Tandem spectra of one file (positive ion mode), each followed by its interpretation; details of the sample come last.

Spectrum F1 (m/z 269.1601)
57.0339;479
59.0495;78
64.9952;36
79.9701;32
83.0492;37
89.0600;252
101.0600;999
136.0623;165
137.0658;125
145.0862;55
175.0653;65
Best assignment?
Ion C11H25O7+, likely [M+H]+ of C11H24O7; structure open. Retention 7.3 min.
Chance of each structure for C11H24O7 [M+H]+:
- 1,3-bis[2-(2-hydroxyethoxy)ethoxy]propan-2-ol, OCCOCCOCC(O)COCCOCCO, p=21%
- 2-[2-[2,3-bis(2-hydroxyethoxy)propoxy]ethoxy]ethanol, OCCOCCOCC(COCCO)OCCO, p=9%
- 2-[2-[1,3-bis(2-hydroxyethoxy)propan-2-yloxy]ethoxy]ethanol, OCCOCCOC(COCCO)COCCO, p=7%
- OCCOCCOCC(CO)OCCOCCO (in silico), p=3%
- not listed, p=60%
Peak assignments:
- 145.0862 C7H13O3+
- 101.0600 C5H9O2+
- 89.0600 C4H9O2+
- 59.0495 C3H7O+
- 57.0339 C3H5O+

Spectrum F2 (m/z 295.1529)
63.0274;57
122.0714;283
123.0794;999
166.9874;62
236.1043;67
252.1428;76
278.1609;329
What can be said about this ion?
Unassigned. Retention 7.5 min.

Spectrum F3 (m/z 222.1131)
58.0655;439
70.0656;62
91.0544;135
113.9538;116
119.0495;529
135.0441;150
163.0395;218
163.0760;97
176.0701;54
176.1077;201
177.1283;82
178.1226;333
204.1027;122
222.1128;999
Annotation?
Composition C12H16NO3+; not identified further. Retention 9.3 min.
Peak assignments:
- 222.1128 C12H16NO3+ (precursor)
- 204.1027 C12H14NO2+
- 178.1226 C11H16NO+
- 176.1077 C11H14NO+
- 163.0760 C10H11O2+
- 163.0395 C9H7O3+
- 135.0441 C8H7O2+
- 119.0495 C8H7O+
- 91.0544 C7H7+
- 70.0656 C4H8N+
- 58.0655 C3H8N+

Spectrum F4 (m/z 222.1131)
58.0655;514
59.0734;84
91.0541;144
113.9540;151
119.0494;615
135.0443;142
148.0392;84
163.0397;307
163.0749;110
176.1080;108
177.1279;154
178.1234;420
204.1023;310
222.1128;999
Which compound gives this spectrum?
Composition C12H16NO3+; not identified further. Retention 9.4 min.
Peak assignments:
- 222.1128 C12H16NO3+ (precursor)
- 204.1023 C12H14NO2+
- 178.1234 C11H16NO+
- 176.1080 C11H14NO+
- 163.0749 C10H11O2+
- 163.0397 C9H7O3+
- 148.0392 C8H6NO2+
- 135.0443 C8H7O2+
- 119.0494 C8H7O+
- 91.0541 C7H7+
- 58.0655 C3H8N+

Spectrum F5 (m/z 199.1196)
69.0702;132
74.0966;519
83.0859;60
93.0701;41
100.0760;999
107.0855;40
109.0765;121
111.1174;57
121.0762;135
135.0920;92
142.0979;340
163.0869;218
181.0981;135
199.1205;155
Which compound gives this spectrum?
Ion C8H15N4O2+, likely [M+H]+ of C8H14N4O2; structure open. Retention 6.8 min.
Chance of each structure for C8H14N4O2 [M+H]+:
- Mebicar, CN1C(=O)N(C)C2C1N(C)C(=O)N2C, p=6%
- CCN(CC)C(=O)Nc1nonc1C (in silico), p=4%
- not listed, p=90%
Peak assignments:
- 199.1205 C8H15N4O2+ (precursor)
- 142.0979 C6H12N3O+
- 121.0762 C7H9N2+
- 109.0765 C6H9N2+
- 100.0760 C5H10NO+
- 83.0859 C6H11+
- 74.0966 C4H12N+
- 69.0702 C5H9+

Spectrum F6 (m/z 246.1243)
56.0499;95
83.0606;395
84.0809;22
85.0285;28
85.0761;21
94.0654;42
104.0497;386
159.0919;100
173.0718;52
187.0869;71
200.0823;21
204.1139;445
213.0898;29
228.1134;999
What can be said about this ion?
[M+H]+ of 4-Acetamidoantipyrine (C13H15N3O2); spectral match. CC(=O)Nc1c(C)n(C)n(-c2ccccc2)c1=O. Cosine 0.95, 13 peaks. Retention 9.2 min.
Peak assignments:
- 228.1134 C13H14N3O+
- 204.1139 C11H14N3O+
- 200.0823 C11H10N3O+
- 187.0869 C11H11N2O+ from *c1c(C)n(C)n(-c2ccccc2)c1=O
- 173.0718 C10H9N2O+
- 159.0919 C10H11N2+
- 104.0497 C7H6N+
- 94.0654 C6H8N+
- 85.0761 C4H9N2+
- 83.0606 C4H7N2+
- 56.0499 C3H6N+

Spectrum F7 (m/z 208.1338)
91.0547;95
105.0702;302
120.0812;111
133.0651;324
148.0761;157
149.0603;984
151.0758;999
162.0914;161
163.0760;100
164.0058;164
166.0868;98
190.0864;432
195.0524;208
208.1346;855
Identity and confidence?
Composition C12H18NO2+; not identified further. Retention 8.3 min.
Peak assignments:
- 208.1346 C12H18NO2+ (precursor)
- 166.0868 C9H12NO2+
- 163.0760 C10H11O2+
- 162.0914 C10H12NO+
- 151.0758 C9H11O2+
- 149.0603 C9H9O2+
- 148.0761 C9H10NO+
- 133.0651 C9H9O+
- 120.0812 C8H10N+
- 105.0702 C8H9+
- 91.0547 C7H7+

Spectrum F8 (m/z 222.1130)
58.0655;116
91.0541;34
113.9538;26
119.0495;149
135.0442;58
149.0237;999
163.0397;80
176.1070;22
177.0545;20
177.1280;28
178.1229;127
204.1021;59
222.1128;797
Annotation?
Composition C12H16NO3+; not identified further. Retention 9.5 min.
Chance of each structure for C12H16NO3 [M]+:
- C[N+](C)(C)CC(=O)c1ccc(C(=O)O)cc1 (in silico), p=10%
- [2-(1,3-benzodioxol-5-yl)-2-oxoethyl]-trimethylazanium, C[N+](C)(C)CC(=O)c1ccc2c(c1)OCO2, p=3%
- not listed, p=87%
Peak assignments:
- 222.1128 C12H16NO3+ (precursor)
- 204.1021 C12H14NO2+
- 178.1229 C11H16NO+
- 163.0397 C9H7O3+
- 149.0237 C8H5O3+
- 135.0442 C8H7O2+
- 119.0495 C8H7O+
- 58.0655 C3H8N+

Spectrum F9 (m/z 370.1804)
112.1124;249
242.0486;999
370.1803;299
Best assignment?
Amisulpride, C17H27N3O4S, [M+H]+, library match (level 2). SMILES CCN1CCCC1CNC(=O)c1cc(S(=O)(=O)CC)c(N)cc1OC Isomers are not excluded. Retention 9.4 min.
Peak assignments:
- 370.1803 C17H28N3O4S+ (precursor)
- 242.0486 C10H12NO4S+ from *C(=O)c1cc(S(=O)(=O)CC)c(N)cc1OC
- 112.1124 C7H14N+ from *CC1CCCN1CC

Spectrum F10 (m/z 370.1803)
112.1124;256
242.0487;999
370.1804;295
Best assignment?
C17H27N3O4S, seen as [M+H]+. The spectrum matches Amisulpride, C1CCC(CNC(=O)c2cc(S(=O)(=O)CC)c(N)cc2OC)N1CC (MSI level 2). Retention 9.4 min.
Peak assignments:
- 370.1804 C17H28N3O4S+ (precursor)
- 242.0487 C10H12NO4S+ from *C(=O)c1cc(S(=O)(=O)CC)c(N)cc1OC
- 112.1124 C7H14N+ from *CC1CCCN1CC

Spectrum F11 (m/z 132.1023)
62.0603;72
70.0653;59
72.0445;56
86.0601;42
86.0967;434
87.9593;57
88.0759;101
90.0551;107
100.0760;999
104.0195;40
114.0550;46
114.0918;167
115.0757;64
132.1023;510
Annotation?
Ion C6H14NO2+, likely [M+H]+ of C6H13NO2; structure open. Retention 6.7 min.
Chance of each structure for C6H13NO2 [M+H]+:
- Leucine, CC(C)CC(N)C(=O)O, p=13%
- NAE 4:0, CCCC(=O)NCCO, p=5%
- N-(2-hydroxyethyl)-2-methylpropanamide, CC(C)C(=O)NCCO, p=3%
- not listed, p=79%
Peak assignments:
- 132.1023 C6H14NO2+ (precursor)
- 115.0757 C6H11O2+
- 114.0918 C6H12NO+
- 100.0760 C5H10NO+
- 90.0551 C3H8NO2+
- 88.0759 C4H10NO+
- 86.0967 C5H12N+
- 86.0601 C4H8NO+
- 72.0445 C3H6NO+
- 70.0653 C4H8N+
- 62.0603 C2H8NO+

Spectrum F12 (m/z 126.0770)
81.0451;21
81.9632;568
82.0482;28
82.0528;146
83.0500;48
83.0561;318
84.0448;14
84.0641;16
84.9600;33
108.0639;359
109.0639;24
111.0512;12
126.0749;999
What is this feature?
No annotation. Retention 7.1 min.

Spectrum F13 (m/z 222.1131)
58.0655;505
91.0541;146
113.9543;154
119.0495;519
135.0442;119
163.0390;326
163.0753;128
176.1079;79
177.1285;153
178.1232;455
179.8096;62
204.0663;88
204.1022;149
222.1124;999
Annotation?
Composition C12H16NO3+; not identified further. Retention 9.2 min.
Peak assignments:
- 222.1124 C12H16NO3+ (precursor)
- 204.1022 C12H14NO2+
- 178.1232 C11H16NO+
- 176.1079 C11H14NO+
- 163.0753 C10H11O2+
- 163.0390 C9H7O3+
- 135.0442 C8H7O2+
- 119.0495 C8H7O+
- 91.0541 C7H7+
- 58.0655 C3H8N+

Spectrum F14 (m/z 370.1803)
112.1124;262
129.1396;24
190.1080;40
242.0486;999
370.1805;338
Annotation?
C17H27N3O4S, seen as [M+H]+; assigned to Amisulpride, CCN1CCCC1CNC(=O)c1cc(S(=O)(=O)CC)c(N)cc1OC. Likely class: Benzene and substituted derivatives. Retention 9.5 min.
Chance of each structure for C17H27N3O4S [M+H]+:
- Amisulpride, CCN1CCCC1CNC(=O)c1cc(S(=O)(=O)CC)c(N)cc1OC, p=90%
- not listed, p=10%
Peak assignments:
- 370.1805 C17H28N3O4S+ (precursor)
- 242.0486 C10H12NO4S+ from *C(=O)c1cc(S(=O)(=O)CC)c(N)cc1OC
- 190.1080 C8H16NO4+
- 112.1124 C7H14N+ from *CC1CCCN1CC

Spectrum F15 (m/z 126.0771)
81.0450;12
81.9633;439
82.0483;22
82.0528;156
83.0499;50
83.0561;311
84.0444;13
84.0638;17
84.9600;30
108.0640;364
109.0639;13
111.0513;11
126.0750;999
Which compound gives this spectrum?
No confident match or formula. Retention 7.1 min.

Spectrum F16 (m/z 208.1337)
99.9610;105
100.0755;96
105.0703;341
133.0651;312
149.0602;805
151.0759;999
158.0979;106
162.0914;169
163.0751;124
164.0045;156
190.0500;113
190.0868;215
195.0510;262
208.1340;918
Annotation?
Composition C12H18NO2+; not identified further. Retention 8.5 min.
Peak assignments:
- 208.1340 C12H18NO2+ (precursor)
- 163.0751 C10H11O2+
- 162.0914 C10H12NO+
- 151.0759 C9H11O2+
- 149.0602 C9H9O2+
- 133.0651 C9H9O+
- 105.0703 C8H9+
- 100.0755 C5H10NO+

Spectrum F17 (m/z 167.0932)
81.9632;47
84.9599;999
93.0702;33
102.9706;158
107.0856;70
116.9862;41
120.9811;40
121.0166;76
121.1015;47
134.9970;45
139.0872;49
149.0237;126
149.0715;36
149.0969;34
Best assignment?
Unassigned. Retention 7.4 min.

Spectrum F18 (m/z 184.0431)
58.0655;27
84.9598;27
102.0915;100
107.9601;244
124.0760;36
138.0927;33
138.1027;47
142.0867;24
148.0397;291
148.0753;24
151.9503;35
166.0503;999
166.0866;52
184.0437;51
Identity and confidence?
Unassigned. Retention 7.5 min.

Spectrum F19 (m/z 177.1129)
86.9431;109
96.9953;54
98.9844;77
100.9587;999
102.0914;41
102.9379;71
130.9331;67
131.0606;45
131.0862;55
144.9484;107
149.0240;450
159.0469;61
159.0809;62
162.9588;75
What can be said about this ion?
Unknown. Retention 8.1 min.

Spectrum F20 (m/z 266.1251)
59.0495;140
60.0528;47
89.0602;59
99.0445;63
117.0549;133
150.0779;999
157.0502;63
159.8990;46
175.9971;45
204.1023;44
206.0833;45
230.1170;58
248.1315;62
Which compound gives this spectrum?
Ion C11H16N5O3+, likely [M+H]+ of C11H15N5O3; structure open. Likely class: Purine nucleosides. Retention 8.9 min.
Chance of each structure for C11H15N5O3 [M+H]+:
- N6-Methyl-deoxyadenosine, CNc1ncnc2c1ncn2C1CC(O)C(CO)O1, p=25%
- C=C1NC(N)=Nc2c1ncn2C1CC(O)C(CO)O1, p=3%
- not listed, p=72%
Peak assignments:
- 150.0779 C6H8N5+
- 117.0549 C5H9O3+
- 99.0445 C5H7O2+
- 59.0495 C3H7O+

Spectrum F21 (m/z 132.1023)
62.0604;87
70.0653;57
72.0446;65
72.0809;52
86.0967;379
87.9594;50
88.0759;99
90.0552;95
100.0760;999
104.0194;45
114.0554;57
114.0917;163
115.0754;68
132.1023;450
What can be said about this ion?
Ion C6H14NO2+, likely [M+H]+ of C6H13NO2; structure open. Retention 6.6 min.
Chance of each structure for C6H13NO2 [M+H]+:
- Leucine, CC(C)CC(N)C(=O)O, p=13%
- NAE 4:0, CCCC(=O)NCCO, p=5%
- N-(2-hydroxyethyl)-2-methylpropanamide, CC(C)C(=O)NCCO, p=3%
- not listed, p=79%
Peak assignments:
- 132.1023 C6H14NO2+ (precursor)
- 115.0754 C6H11O2+
- 114.0917 C6H12NO+
- 100.0760 C5H10NO+
- 90.0552 C3H8NO2+
- 88.0759 C4H10NO+
- 86.0967 C5H12N+
- 72.0809 C4H10N+
- 72.0446 C3H6NO+
- 70.0653 C4H8N+
- 62.0604 C2H8NO+

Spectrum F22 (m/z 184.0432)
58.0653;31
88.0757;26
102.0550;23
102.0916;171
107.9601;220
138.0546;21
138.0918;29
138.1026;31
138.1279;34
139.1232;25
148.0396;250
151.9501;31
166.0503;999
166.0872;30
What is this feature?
No annotation. Retention 8.0 min.

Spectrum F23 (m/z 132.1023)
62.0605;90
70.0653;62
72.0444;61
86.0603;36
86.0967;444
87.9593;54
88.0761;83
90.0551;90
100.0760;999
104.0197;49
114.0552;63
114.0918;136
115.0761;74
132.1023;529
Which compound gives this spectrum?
Ion C6H14NO2+, likely [M+H]+ of C6H13NO2; structure open. Retention 6.7 min.
Chance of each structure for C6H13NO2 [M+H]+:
- Leucine, CC(C)CC(N)C(=O)O, p=13%
- NAE 4:0, CCCC(=O)NCCO, p=5%
- N-(2-hydroxyethyl)-2-methylpropanamide, CC(C)C(=O)NCCO, p=3%
- not listed, p=79%
Peak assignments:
- 132.1023 C6H14NO2+ (precursor)
- 115.0761 C6H11O2+
- 114.0918 C6H12NO+
- 100.0760 C5H10NO+
- 90.0551 C3H8NO2+
- 88.0761 C4H10NO+
- 86.0967 C5H12N+
- 72.0444 C3H6NO+
- 70.0653 C4H8N+
- 62.0605 C2H8NO+

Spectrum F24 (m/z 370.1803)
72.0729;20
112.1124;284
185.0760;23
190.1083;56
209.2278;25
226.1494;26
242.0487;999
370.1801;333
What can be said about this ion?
C17H27N3O4S, seen as [M+H]+; assigned to Amisulpride, CCN1CCCC1CNC(=O)c1cc(S(=O)(=O)CC)c(N)cc1OC. Likely class: Benzene and substituted derivatives. Retention 9.5 min.
Chance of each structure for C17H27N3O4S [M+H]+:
- Amisulpride, CCN1CCCC1CNC(=O)c1cc(S(=O)(=O)CC)c(N)cc1OC, p=90%
- not listed, p=10%
Peak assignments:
- 370.1801 C17H28N3O4S+ (precursor)
- 242.0487 C10H12NO4S+ from *C(=O)c1cc(S(=O)(=O)CC)c(N)cc1OC
- 190.1083 C8H16NO4+
- 112.1124 C7H14N+ from *CC1CCCN1CC

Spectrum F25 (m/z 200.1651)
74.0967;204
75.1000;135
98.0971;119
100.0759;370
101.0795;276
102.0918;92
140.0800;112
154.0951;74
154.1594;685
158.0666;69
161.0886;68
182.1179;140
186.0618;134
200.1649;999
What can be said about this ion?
Ion C11H22NO2+, likely [M+H]+ of C11H21NO2; structure open. Likely class: Carboxylic acids and derivatives. Retention 8.4 min.
Peak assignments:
- 200.1649 C11H22NO2+ (precursor)
- 154.1594 C10H20N+
- 102.0918 C5H12NO+
- 100.0759 C5H10NO+
- 98.0971 C6H12N+
- 74.0967 C4H12N+

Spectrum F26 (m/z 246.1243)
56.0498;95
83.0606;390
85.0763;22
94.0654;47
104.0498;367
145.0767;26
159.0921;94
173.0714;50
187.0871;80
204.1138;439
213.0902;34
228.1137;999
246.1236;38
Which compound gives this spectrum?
[M+H]+, C13H15N3O2, CC(=O)Nc1c(C)n(C)n(-c2ccccc2)c1=O, 4-Acetamidoantipyrine [level 2]. (Organoheterocyclic compounds / Azoles). Retention 9.0 min.
Peak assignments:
- 246.1236 C13H16N3O2+ (precursor)
- 228.1137 C13H14N3O+
- 204.1138 C11H14N3O+
- 187.0871 C11H11N2O+ from *c1c(C)n(C)n(-c2ccccc2)c1=O
- 173.0714 C10H9N2O+
- 159.0921 C10H11N2+
- 145.0767 C9H9N2+
- 104.0498 C7H6N+
- 94.0654 C6H8N+
- 85.0763 C4H9N2+
- 83.0606 C4H7N2+
- 56.0498 C3H6N+

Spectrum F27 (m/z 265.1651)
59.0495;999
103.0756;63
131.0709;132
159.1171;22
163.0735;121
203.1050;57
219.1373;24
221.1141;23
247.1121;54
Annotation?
Ion C12H25O6+, likely [M+H]+ of C12H24O6; structure open. Retention 9.3 min.
Peak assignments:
- 131.0709 C6H11O3+
- 103.0756 C5H11O2+
- 59.0495 C3H7O+

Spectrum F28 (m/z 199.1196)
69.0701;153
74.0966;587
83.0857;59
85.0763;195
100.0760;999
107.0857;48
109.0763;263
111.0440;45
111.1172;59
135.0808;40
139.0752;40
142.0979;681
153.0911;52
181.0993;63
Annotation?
Ion C8H15N4O2+, likely [M+H]+ of C8H14N4O2; structure open. Retention 7.0 min.
Peak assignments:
- 142.0979 C6H12N3O+
- 111.0440 C6H7O2+
- 109.0763 C6H9N2+
- 100.0760 C5H10NO+
- 85.0763 C4H9N2+
- 83.0857 C6H11+
- 74.0966 C4H12N+
- 69.0701 C5H9+

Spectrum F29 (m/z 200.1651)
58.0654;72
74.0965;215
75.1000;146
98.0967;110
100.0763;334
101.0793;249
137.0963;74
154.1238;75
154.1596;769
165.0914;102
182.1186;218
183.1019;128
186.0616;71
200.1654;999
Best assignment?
Ion C11H22NO2+, likely [M+H]+ of C11H21NO2; structure open. Likely class: Carboxylic acids and derivatives. Retention 8.4 min.
Peak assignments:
- 200.1654 C11H22NO2+ (precursor)
- 154.1596 C10H20N+
- 154.1238 C9H16NO+
- 137.0963 C9H13O+
- 100.0763 C5H10NO+
- 98.0967 C6H12N+
- 74.0965 C4H12N+
- 58.0654 C3H8N+

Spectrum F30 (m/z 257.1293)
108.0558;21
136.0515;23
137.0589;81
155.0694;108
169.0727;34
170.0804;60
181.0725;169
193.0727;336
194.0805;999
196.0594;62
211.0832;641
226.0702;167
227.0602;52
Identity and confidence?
Unassigned. Retention 8.0 min.

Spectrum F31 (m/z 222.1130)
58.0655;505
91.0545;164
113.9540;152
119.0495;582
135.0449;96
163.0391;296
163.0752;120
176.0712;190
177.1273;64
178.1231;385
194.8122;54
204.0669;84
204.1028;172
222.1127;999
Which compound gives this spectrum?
Composition C12H16NO3+; not identified further. Retention 9.1 min.
Peak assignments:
- 222.1127 C12H16NO3+ (precursor)
- 204.1028 C12H14NO2+
- 178.1231 C11H16NO+
- 176.0712 C10H10NO2+
- 163.0752 C10H11O2+
- 163.0391 C9H7O3+
- 135.0449 C8H7O2+
- 119.0495 C8H7O+
- 91.0545 C7H7+
- 58.0655 C3H8N+

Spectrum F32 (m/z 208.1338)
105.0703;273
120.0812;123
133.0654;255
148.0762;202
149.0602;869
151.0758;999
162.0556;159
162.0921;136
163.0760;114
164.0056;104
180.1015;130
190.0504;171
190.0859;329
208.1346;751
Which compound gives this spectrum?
Composition C12H18NO2+; not identified further. Retention 8.2 min.
Peak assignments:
- 208.1346 C12H18NO2+ (precursor)
- 163.0760 C10H11O2+
- 162.0921 C10H12NO+
- 151.0758 C9H11O2+
- 149.0602 C9H9O2+
- 148.0762 C9H10NO+
- 133.0654 C9H9O+
- 120.0812 C8H10N+
- 105.0703 C8H9+

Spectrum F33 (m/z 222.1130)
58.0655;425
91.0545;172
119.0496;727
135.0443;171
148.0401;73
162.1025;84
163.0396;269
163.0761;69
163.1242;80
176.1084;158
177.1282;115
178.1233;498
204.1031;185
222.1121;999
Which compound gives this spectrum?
Composition C12H16NO3+; not identified further. Retention 9.4 min.
Peak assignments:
- 222.1121 C12H16NO3+ (precursor)
- 204.1031 C12H14NO2+
- 178.1233 C11H16NO+
- 176.1084 C11H14NO+
- 163.0761 C10H11O2+
- 163.0396 C9H7O3+
- 148.0401 C8H6NO2+
- 135.0443 C8H7O2+
- 119.0496 C8H7O+
- 91.0545 C7H7+
- 58.0655 C3H8N+

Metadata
Acquired on: Q Exactive
Preparation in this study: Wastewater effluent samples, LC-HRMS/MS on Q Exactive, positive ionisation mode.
Material: wastewater effluent
Method: positive mode LC-MS/MS Q Exactive
Dataset: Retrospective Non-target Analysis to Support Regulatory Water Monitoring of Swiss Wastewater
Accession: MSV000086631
